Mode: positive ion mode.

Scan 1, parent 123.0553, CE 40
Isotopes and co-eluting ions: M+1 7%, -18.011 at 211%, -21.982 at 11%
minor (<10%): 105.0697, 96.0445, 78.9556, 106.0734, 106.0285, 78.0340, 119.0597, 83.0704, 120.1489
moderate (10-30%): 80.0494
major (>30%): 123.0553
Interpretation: C6H6N2O, seen as [M+H]+; assigned to Nicotinamide, NC(=O)c1cccnc1. (p = 0.92). Elutes at 478 s.
Chance of each structure for C6H6N2O [M+H]+: Nicotinamide, NC(=O)c1cccnc1, p=92%; none of these, p=8%
Assigned peaks: 123.0553 = precursor; 106.0285 = C6H4NO+ (NH3 lost); 96.0445 = C5H6NO+ (HCN lost); 80.0494 = C5H6N+ (HNCO lost); 78.0340 = C5H4N+ (CH3NO lost)

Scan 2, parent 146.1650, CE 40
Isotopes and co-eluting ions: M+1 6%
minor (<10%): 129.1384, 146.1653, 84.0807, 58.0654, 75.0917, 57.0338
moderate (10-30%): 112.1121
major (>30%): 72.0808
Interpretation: spermidine, C7H19N3, [M+H]+, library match (level 2). SMILES NCCCCNCCCN. Elutes at 481 s.
Assigned peaks: 146.1653 = precursor; 129.1384 = C7H17N2+ (NH3 lost); 75.0917 = C3H11N2+ (C4H9N lost); 72.0808 = C4H10N+ (piece *CCCCN); 58.0654 = C3H8N+ (C4H12N2 lost)

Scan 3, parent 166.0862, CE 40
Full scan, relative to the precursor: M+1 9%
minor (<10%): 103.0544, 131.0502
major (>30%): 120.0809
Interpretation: C9H11NO2, seen as [M+H]+. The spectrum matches Phenylalanine, NC(Cc1ccccc1)C(=O)O (MSI level 2). Elutes at 486 s.
Assigned peaks: 131.0502 = C9H7O+ (H2O + NH3 lost); 120.0809 = C8H10N+ (CH2O2 lost); 103.0544 = C8H7+ (CH5NO2 lost)

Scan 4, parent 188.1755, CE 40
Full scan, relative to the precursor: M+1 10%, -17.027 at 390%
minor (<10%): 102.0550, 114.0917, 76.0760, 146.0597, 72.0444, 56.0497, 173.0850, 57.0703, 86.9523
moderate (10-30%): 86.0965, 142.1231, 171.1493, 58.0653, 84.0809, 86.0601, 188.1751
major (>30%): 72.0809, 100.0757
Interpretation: Formula C9H21N3O, ion [M+H]+. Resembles N1-Acetylspermidine (CC(=O)NCCCNCCCCN) but not peak for peak; possibly an isomer. Elutes at 486 s.
Assigned peaks: 188.1751 = precursor; 171.1493 = C9H19N2O+ (NH3 lost); 114.0917 = C6H12NO+ (C3H10N2 lost); 100.0757 = C5H10NO+ (C4H12N2 lost); 86.0965 = C5H12N+ (C4H10N2O lost); 84.0809 = C5H10N+ (C4H12N2O lost); 72.0809 = C4H10N+ (C5H12N2O lost); 72.0444 = C3H6NO+ (C6H16N2 lost); 58.0653 = C3H8N+ (C6H14N2O lost)

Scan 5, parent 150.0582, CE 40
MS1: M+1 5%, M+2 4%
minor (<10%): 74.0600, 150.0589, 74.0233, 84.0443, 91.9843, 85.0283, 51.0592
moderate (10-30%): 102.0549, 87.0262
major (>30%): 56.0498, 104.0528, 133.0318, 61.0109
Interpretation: [M+H]+ of Methionine (C5H11NO2S); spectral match. CSCCC(N)C(=O)O. Elutes at 488 s.
Assigned peaks: 150.0589 = precursor; 133.0318 = C5H9O2S+ (NH3 lost); 104.0528 = C4H10NS+ (CH2O2 lost); 102.0549 = C4H8NO2+ (CH4S lost); 87.0262 = C4H7S+ (CH5NO2 lost); 85.0283 = C4H5O2+ (CH7NS lost); 84.0443 = C4H6NO+ (CH6OS lost); 74.0600 = C3H8NO+ (C2H4OS lost); 74.0233 = C2H4NO2+ (C3H8S lost); 61.0109 = C2H5S+ (C3H7NO2 lost); 56.0498 = C3H6N+ (C2H6O2S lost)

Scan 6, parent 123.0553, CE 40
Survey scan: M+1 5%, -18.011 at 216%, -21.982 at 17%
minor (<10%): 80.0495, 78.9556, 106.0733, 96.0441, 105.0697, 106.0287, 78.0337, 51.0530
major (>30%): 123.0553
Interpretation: C6H6N2O, seen as [M+H]+; assigned to Nicotinamide, NC(=O)c1cccnc1. (p = 0.93). Elutes at 490 s.
Chance of each structure for C6H6N2O [M+H]+: Nicotinamide, NC(=O)c1cccnc1, p=93%; none of these, p=7%
Assigned peaks: 123.0553 = precursor; 106.0287 = C6H4NO+ (NH3 lost); 96.0441 = C5H6NO+ (HCN lost); 80.0495 = C5H6N+ (HNCO lost); 78.0337 = C5H4N+ (CH3NO lost)

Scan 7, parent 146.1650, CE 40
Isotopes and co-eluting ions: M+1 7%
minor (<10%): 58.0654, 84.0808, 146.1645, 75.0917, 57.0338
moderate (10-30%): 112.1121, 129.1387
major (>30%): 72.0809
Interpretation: Neutral formula C7H19N3 ([M+H]+); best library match spermidine, SMILES NCCCCNCCCN. Elutes at 493 s.
Assigned peaks: 146.1645 = precursor; 129.1387 = C7H17N2+ (NH3 lost); 75.0917 = C3H11N2+ (C4H9N lost); 72.0809 = C4H10N+ (piece *CCCCN); 58.0654 = C3H8N+ (C4H12N2 lost)

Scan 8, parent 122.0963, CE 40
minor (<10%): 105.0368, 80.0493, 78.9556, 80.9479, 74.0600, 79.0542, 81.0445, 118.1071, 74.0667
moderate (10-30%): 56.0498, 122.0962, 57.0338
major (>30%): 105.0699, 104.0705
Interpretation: C8H12N+; most likely C8H11N as [M+H]+. No structure assigned. (p = 0.97). Elutes at 495 s.
Chance of each structure for C8H11N [M+H]+: 2,6-Xylidine, Cc1cccc(C)c1N, p=24%; 2,5-Xylidine, Cc1ccc(C)c(N)c1, p=3%; none of these, p=73%
Assigned peaks: 122.0962 = precursor; 105.0699 = C8H9+ (NH3 lost); 80.0493 = C5H6N+ (C3H6 lost); 56.0498 = C3H6N+ (C5H6 lost)

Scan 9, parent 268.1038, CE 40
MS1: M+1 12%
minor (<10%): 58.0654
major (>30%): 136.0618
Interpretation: Ion formula C10H14N5O4+; adduct and structure open. (p = 0.99). Elutes at 496 s.
Chance of each structure for C10H13N5O4 [M+H]+: 2-(hydroxymethyl)-5-(2-imino-1H-purin-9-yl)oxolane-3,4-diol, N=c1nc2c(c[nH]1)ncn2C1OC(CO)C(O)C1O, p=14%; Adenosine, Nc1ncnc2c1ncn2C1OC(CO)C(O)C1O, p=7%; 2-(6-aminopurin-9-yl)oxane-3,4,5-triol, Nc1ncnc2c1ncn2C1OCC(O)C(O)C1O, p=5%; none of these, p=74%
Assigned peaks: 136.0618 = C5H6N5+ (C5H8O4 lost)

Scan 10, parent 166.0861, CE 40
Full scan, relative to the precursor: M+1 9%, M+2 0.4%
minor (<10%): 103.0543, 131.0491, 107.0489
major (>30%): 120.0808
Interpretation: C9H11NO2, seen as [M+H]+; assigned to Phenylalanine, NC(Cc1ccccc1)C(=O)O. (p = 0.94). Elutes at 498 s.
Chance of each structure for C9H11NO2 [M+H]+: Phenylalanine, NC(Cc1ccccc1)C(=O)O, p=94%; none of these, p=6%
Assigned peaks: 120.0808 = C8H10N+ phenylalanine immonium; 103.0543 = C8H7+ (CH5NO2 lost)

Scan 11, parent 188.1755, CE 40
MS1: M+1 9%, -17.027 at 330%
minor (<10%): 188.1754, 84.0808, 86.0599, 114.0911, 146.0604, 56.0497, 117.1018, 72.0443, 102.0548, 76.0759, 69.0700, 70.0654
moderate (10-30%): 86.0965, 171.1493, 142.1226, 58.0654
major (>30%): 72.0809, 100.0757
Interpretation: [M+H]+ of C9H21N3O. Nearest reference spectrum N1-Acetylspermidine, CC(=O)NCCCNCCCCN; the fit is partial, so an isomer is as likely. Elutes at 498 s.
Assigned peaks: 188.1754 = precursor; 171.1493 = C9H19N2O+ (NH3 lost); 117.1018 = C5H13N2O+ (C4H9N lost); 114.0911 = C6H12NO+ (C3H10N2 lost); 100.0757 = C5H10NO+ (C4H12N2 lost); 86.0965 = C5H12N+ (C4H10N2O lost); 84.0808 = C5H10N+ (C4H12N2O lost); 72.0809 = C4H10N+ (C5H12N2O lost); 72.0443 = C3H6NO+ (C6H16N2 lost); 70.0654 = C4H8N+ (C5H14N2O lost); 58.0654 = C3H8N+ (C6H14N2O lost)

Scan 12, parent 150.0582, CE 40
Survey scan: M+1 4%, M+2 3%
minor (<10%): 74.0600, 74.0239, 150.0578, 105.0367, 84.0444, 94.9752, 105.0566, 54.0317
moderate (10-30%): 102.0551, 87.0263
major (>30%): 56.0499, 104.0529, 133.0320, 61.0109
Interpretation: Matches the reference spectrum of Methionine. Formula C5H11NO2S, ion [M+H]+, structure CSCCC(N)C(=O)O. Elutes at 500 s.
Assigned peaks: 150.0578 = precursor; 133.0320 = C5H9O2S+ (NH3 lost); 105.0367 = C4H9OS+ (CH3NO lost); 104.0529 = C4H10NS+ (CH2O2 lost); 102.0551 = C4H8NO2+ (CH4S lost); 87.0263 = C4H7S+ (CH5NO2 lost); 84.0444 = C4H6NO+ (CH6OS lost); 74.0600 = C3H8NO+ (C2H4OS lost); 74.0239 = C2H4NO2+ (C3H8S lost); 61.0109 = C2H5S+ (C3H7NO2 lost); 56.0499 = C3H6N+ (C2H6O2S lost)

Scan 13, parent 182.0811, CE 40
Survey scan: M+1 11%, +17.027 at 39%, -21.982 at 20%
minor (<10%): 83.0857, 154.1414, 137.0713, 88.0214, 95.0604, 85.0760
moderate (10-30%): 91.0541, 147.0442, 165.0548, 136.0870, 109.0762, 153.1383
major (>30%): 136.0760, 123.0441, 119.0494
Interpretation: Tyrosine, C9H11NO3, [M+H]+, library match (level 2). SMILES NC(Cc1ccc(O)cc1)C(=O)O Stereochemistry is not determined. Elutes at 500 s.
Assigned peaks: 165.0548 = C9H9O3+ (NH3 lost); 147.0442 = C9H7O2+ (H2O + NH3 lost); 136.0760 = C8H10NO+ (CH2O2 lost); 123.0441 = C7H7O2+ (C2H5NO lost); 119.0494 = C8H7O+ (CH5NO2 lost); 91.0541 = C7H7+ (C2H5NO3 lost)

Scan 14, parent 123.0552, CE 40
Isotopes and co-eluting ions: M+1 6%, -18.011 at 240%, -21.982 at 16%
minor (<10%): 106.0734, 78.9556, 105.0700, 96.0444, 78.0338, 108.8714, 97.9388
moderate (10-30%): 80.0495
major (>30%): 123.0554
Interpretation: C6H6N2O, seen as [M+H]+; assigned to Nicotinamide, NC(=O)c1cccnc1. Likely class: Pyridines and derivatives. (p = 0.93). Elutes at 502 s.
Chance of each structure for C6H6N2O [M+H]+: Nicotinamide, NC(=O)c1cccnc1, p=93%; none of these, p=7%
Assigned peaks: 123.0554 = precursor; 96.0444 = C5H6NO+ (HCN lost); 80.0495 = C5H6N+ (HNCO lost); 78.0338 = C5H4N+ (CH3NO lost)

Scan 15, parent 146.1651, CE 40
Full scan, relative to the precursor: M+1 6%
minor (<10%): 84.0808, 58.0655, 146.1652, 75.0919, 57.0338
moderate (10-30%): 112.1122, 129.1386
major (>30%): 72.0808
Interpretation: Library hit: spermidine; C7H19N3; [M+H]+; NCCCCNCCCN. Elutes at 505 s.
Assigned peaks: 146.1652 = precursor; 129.1386 = C7H17N2+ (NH3 lost); 75.0919 = C3H11N2+ (C4H9N lost); 72.0808 = C4H10N+ (piece *CCCCN); 58.0655 = C3H8N+ (C4H12N2 lost)

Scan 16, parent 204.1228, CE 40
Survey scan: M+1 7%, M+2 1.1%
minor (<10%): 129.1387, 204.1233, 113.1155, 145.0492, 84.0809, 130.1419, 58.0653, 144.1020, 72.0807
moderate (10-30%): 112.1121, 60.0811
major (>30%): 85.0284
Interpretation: Ion formula C9H18NO4+; adduct and structure open. (p = 1.00). Elutes at 505 s.
Assigned peaks: 204.1233 = precursor; 145.0492 = C6H9O4+ (C3H9N lost); 112.1121 = C7H14N+ (C2H4O4 lost); 85.0284 = C4H5O2+ (C5H13NO2 lost); 84.0809 = C5H10N+ (C4H8O4 lost); 60.0811 = C3H10N+ (C6H8O4 lost)

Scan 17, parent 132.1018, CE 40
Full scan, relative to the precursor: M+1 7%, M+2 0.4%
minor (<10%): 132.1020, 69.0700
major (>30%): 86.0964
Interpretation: C6H14NO2+; most likely C6H13NO2 as [M+H]+. No structure assigned. Likely class: Carboxylic acids and derivatives. (p = 0.94). Elutes at 506 s.
Chance of each structure for C6H13NO2 [M+H]+: Leucine, CC(C)CC(N)C(=O)O, p=48%; Isoleucine, CCC(C)C(N)C(=O)O, p=8%; Norleucine, CCCCC(N)C(=O)O, p=3%; none of these, p=41%
Assigned peaks: 132.1020 = precursor; 86.0964 = C5H12N+ (CH2O2 lost)

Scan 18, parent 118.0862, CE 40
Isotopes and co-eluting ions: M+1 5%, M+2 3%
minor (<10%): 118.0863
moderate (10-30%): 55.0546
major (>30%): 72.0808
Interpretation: Ion formula C5H12NO2+; adduct and structure open. Likely class: Carboxylic acids and derivatives. (p = 1.00). Elutes at 508 s.
Assigned peaks: 118.0863 = precursor; 72.0808 = C4H10N+ (CH2O2 lost); 55.0546 = C4H7+ (CH5NO2 lost)

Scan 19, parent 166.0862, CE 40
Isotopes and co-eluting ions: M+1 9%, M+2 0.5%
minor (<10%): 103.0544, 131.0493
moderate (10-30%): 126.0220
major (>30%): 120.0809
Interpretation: [M+H]+ of Phenylalanine (C9H11NO2); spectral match. c1cccc(CC(N)C(=O)O)c1. Elutes at 510 s.
Assigned peaks: 131.0493 = C9H7O+ (H2O + NH3 lost); 120.0809 = C8H10N+ (CH2O2 lost); 103.0544 = C8H7+ (CH5NO2 lost)

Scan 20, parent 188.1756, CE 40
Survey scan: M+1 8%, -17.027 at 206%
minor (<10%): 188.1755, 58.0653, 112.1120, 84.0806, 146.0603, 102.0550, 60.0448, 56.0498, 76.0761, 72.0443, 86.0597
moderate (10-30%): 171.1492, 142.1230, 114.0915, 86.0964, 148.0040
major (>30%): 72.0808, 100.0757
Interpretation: Level 2: N1-Acetylspermidine | C9H21N3O | [M+H]+ | CC(=O)NCCCNCCCCN. Elutes at 510 s.
Assigned peaks: 188.1755 = precursor; 171.1492 = C9H19N2O+ (NH3 lost); 114.0915 = C6H12NO+ (C3H10N2 lost); 112.1120 = C7H14N+ (C2H8N2O lost); 100.0757 = C5H10NO+ (piece *CCCNC(C)=O); 86.0964 = C5H12N+ (C4H10N2O lost); 84.0806 = C5H10N+ (C4H12N2O lost); 72.0808 = C4H10N+ (piece *CCCCN); 72.0443 = C3H6NO+ (C6H16N2 lost); 58.0653 = C3H8N+ (C6H14N2O lost)

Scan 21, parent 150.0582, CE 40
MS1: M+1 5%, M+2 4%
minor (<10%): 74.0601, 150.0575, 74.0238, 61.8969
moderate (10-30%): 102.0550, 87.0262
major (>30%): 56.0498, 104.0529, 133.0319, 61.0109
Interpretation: [M+H]+ of Methionine (C5H11NO2S); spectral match. CSCCC(N)C(=O)O. Elutes at 511 s.
Assigned peaks: 150.0575 = precursor; 133.0319 = C5H9O2S+ (NH3 lost); 104.0529 = C4H10NS+ (CH2O2 lost); 102.0550 = C4H8NO2+ (CH4S lost); 87.0262 = C4H7S+ (CH5NO2 lost); 74.0601 = C3H8NO+ (C2H4OS lost); 74.0238 = C2H4NO2+ (C3H8S lost); 61.0109 = C2H5S+ (C3H7NO2 lost); 56.0498 = C3H6N+ (C2H6O2S lost)

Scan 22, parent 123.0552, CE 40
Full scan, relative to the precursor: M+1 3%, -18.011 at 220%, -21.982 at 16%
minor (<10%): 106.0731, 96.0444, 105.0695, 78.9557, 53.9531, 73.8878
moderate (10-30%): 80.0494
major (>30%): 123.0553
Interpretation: C6H6N2O, seen as [M+H]+; assigned to Nicotinamide, NC(=O)c1cccnc1. (p = 0.92). Elutes at 513 s.
Chance of each structure for C6H6N2O [M+H]+: Nicotinamide, NC(=O)c1cccnc1, p=92%; none of these, p=8%
Assigned peaks: 123.0553 = precursor; 96.0444 = C5H6NO+ (HCN lost); 80.0494 = C5H6N+ (HNCO lost)

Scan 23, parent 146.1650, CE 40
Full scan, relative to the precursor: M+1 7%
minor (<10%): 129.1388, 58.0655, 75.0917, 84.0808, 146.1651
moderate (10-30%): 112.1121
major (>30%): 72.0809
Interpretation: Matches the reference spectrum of spermidine. Formula C7H19N3, ion [M+H]+, structure NCCCCNCCCN. Elutes at 516 s.
Assigned peaks: 146.1651 = precursor; 129.1388 = C7H17N2+ (NH3 lost); 75.0917 = C3H11N2+ (C4H9N lost); 72.0809 = C4H10N+ (piece *CCCCN); 58.0655 = C3H8N+ (C4H12N2 lost)

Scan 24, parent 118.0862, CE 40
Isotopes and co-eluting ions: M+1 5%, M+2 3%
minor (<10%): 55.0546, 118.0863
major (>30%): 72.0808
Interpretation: Ion formula C5H12NO2+; adduct and structure open. Likely class: Carboxylic acids and derivatives. (p = 1.00). Elutes at 520 s.
Assigned peaks: 118.0863 = precursor; 72.0808 = C4H10N+ (CH2O2 lost); 55.0546 = C4H7+ (CH5NO2 lost)

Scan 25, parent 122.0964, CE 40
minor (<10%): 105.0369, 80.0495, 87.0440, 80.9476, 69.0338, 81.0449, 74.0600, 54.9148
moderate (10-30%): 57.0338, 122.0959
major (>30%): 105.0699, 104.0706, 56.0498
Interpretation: Ion formula C8H12N+; adduct and structure open. (p = 0.99). Elutes at 520 s.
Chance of each structure for C8H11N [M+H]+: Phenethylamine, NCCc1ccccc1, p=25%; none of these, p=75%
Assigned peaks: 122.0959 = precursor; 105.0699 = C8H9+ (NH3 lost); 80.0495 = C5H6N+ (C3H6 lost); 56.0498 = C3H6N+ (C5H6 lost)

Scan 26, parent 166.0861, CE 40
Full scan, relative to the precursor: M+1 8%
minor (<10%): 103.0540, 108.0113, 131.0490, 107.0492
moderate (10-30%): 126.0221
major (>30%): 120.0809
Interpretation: Neutral formula C9H11NO2 ([M+H]+); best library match Phenylalanine, SMILES NC(Cc1ccccc1)C(=O)O. Elutes at 521 s.
Assigned peaks: 131.0490 = C9H7O+ (H2O + NH3 lost); 120.0809 = C8H10N+ (CH2O2 lost); 107.0492 = C7H7O+ (C2H5NO lost); 103.0540 = C8H7+ (CH5NO2 lost)

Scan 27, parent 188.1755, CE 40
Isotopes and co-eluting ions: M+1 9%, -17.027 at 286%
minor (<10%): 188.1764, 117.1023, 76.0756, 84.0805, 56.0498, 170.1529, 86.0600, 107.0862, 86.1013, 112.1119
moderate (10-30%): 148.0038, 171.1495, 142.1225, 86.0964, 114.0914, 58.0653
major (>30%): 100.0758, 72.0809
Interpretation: [M+H]+ of C9H21N3O. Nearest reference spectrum N1-Acetylspermidine, CC(=O)NCCCNCCCCN; the fit is partial, so an isomer is as likely. Elutes at 521 s.
Assigned peaks: 188.1764 = precursor; 171.1495 = C9H19N2O+ (NH3 lost); 117.1023 = C5H13N2O+ (C4H9N lost); 114.0914 = C6H12NO+ (C3H10N2 lost); 112.1119 = C7H14N+ (C2H8N2O lost); 100.0758 = C5H10NO+ (C4H12N2 lost); 86.0964 = C5H12N+ (C4H10N2O lost); 84.0805 = C5H10N+ (C4H12N2O lost); 72.0809 = C4H10N+ (C5H12N2O lost); 58.0653 = C3H8N+ (C6H14N2O lost)

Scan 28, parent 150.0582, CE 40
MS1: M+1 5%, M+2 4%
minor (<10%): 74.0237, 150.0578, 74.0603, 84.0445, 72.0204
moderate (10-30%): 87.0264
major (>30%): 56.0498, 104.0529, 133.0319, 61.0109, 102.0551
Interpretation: Methionine, C5H11NO2S, [M+H]+, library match (level 2). SMILES O=C(O)C(N)CCSC. Elutes at 523 s.
Assigned peaks: 150.0578 = precursor; 133.0319 = C5H9O2S+ (NH3 lost); 104.0529 = C4H10NS+ (CH2O2 lost); 102.0551 = C4H8NO2+ (CH4S lost); 87.0264 = C4H7S+ (CH5NO2 lost); 84.0445 = C4H6NO+ (CH6OS lost); 74.0603 = C3H8NO+ (C2H4OS lost); 74.0237 = C2H4NO2+ (C3H8S lost); 61.0109 = C2H5S+ (C3H7NO2 lost); 56.0498 = C3H6N+ (C2H6O2S lost)

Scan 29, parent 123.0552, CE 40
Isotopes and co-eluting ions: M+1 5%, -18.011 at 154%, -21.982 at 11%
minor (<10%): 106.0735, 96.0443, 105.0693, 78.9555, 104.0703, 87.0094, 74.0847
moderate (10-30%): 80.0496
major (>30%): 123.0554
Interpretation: C6H6N2O, seen as [M+H]+; assigned to Nicotinamide, NC(=O)c1cccnc1. (p = 0.93). Elutes at 526 s.
Chance of each structure for C6H6N2O [M+H]+: Nicotinamide, NC(=O)c1cccnc1, p=93%; none of these, p=7%
Assigned peaks: 123.0554 = precursor; 96.0443 = C5H6NO+ (HCN lost); 80.0496 = C5H6N+ (HNCO lost)

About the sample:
Organism or sample type: Mus musculus
Acquired on: Thermo Q Exactive Orbitrap
Study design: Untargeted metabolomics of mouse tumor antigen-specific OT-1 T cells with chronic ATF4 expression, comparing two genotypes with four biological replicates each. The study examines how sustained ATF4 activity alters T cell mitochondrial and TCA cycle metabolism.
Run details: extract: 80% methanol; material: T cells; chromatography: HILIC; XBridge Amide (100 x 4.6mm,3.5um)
